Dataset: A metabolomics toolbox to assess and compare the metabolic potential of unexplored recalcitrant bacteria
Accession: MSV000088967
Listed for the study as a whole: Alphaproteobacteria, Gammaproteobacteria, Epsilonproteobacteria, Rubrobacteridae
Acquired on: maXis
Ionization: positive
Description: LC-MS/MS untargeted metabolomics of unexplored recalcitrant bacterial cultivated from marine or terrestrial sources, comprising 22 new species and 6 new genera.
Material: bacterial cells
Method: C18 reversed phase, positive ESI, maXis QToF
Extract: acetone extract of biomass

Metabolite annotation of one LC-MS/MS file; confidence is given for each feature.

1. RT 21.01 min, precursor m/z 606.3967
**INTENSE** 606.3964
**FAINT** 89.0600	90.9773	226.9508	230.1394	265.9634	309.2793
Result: Unknown.

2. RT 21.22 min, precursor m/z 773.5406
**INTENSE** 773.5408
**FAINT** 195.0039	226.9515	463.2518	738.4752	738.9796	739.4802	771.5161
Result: Not annotated.

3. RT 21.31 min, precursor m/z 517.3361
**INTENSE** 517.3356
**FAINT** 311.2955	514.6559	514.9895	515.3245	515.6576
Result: Not annotated.

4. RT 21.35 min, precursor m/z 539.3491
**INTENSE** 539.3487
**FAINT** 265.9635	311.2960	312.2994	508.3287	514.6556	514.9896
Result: Not annotated.

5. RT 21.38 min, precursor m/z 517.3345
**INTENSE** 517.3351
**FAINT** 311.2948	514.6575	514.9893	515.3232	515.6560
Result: Not annotated.

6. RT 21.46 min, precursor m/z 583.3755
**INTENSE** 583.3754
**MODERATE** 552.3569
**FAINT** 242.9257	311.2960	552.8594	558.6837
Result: Unknown.

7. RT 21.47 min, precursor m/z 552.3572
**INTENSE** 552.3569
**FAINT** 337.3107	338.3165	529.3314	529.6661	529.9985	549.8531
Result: No annotation.

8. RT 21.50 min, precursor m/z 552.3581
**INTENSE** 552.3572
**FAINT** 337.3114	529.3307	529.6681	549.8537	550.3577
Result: No annotation.

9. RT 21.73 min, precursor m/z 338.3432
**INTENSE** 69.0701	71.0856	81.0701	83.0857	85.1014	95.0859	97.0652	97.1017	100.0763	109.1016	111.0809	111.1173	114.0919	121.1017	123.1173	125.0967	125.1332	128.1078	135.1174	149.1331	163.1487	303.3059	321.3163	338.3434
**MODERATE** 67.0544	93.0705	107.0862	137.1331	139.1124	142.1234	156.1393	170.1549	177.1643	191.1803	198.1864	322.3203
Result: Composition C22H44NO+; not identified further. (p = 1.00).
Annotated peaks: 67.0544 C5H7+; 69.0701 C5H9+; 71.0856 C5H11+; 81.0701 C6H9+; 83.0857 C6H11+; 85.1014 C6H13+; 93.0705 C7H9+; 95.0859 C7H11+; 97.0652 C6H9O+; 97.1017 C7H13+; 100.0763 C5H10NO+; 107.0862 C8H11+; 109.1016 C8H13+; 111.0809 C7H11O+; 111.1173 C8H15+; 114.0919 C6H12NO+; 121.1017 C9H13+; 123.1173 C9H15+; 125.0967 C8H13O+; 125.1332 C9H17+; 128.1078 C7H14NO+; 135.1174 C10H15+; 137.1331 C10H17+; 139.1124 C9H15O+; 142.1234 C8H16NO+; 149.1331 C11H17+; 156.1393 C9H18NO+; 163.1487 C12H19+; 170.1549 C10H20NO+; 177.1643 C13H21+; 198.1864 C12H24NO+; 303.3059 C22H39+ loss of H2O + NH3; 321.3163 C22H41O+ loss of NH3; 338.3434 C22H44NO+ precursor

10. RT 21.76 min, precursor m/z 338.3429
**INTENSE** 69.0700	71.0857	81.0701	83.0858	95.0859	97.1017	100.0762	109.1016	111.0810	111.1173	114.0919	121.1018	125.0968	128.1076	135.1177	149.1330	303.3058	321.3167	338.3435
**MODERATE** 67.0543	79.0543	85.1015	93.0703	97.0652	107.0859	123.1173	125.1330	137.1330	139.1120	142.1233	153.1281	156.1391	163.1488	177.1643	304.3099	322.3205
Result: C22H43NO, seen as [M+H]+: FA 22:1 amide.
Annotated peaks: 67.0543 C5H7+; 69.0700 C5H9+; 71.0857 C5H11+; 81.0701 C6H9+; 83.0858 C6H11+; 85.1015 C6H13+; 93.0703 C7H9+; 95.0859 C7H11+; 97.0652 C6H9O+; 97.1017 C7H13+; 100.0762 C5H10NO+; 107.0859 C8H11+; 109.1016 C8H13+; 111.0810 C7H11O+; 111.1173 C8H15+; 114.0919 C6H12NO+; 121.1018 C9H13+; 123.1173 C9H15+; 125.0968 C8H13O+; 125.1330 C9H17+; 128.1076 C7H14NO+; 135.1177 C10H15+; 137.1330 C10H17+; 139.1120 C9H15O+; 142.1233 C8H16NO+; 149.1330 C11H17+; 153.1281 C10H17O+; 156.1391 C9H18NO+; 163.1488 C12H19+; 177.1643 C13H21+; 303.3058 C22H39+ loss of H2O + NH3; 321.3167 C22H41O+ loss of NH3; 338.3435 C22H44NO+ precursor

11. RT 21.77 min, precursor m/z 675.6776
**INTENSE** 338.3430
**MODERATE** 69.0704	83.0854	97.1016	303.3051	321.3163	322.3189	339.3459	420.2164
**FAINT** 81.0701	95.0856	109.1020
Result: Composition C44H87N2O2+; not identified further. Likely class: Fatty Acyls. (p = 0.99).
Annotated peaks: 69.0704 C5H9+; 81.0701 C6H9+; 83.0854 C6H11+; 95.0856 C7H11+; 97.1016 C7H13+; 109.1020 C8H13+; 303.3051 C22H39+; 321.3163 C22H41O+; 338.3430 C22H44NO+
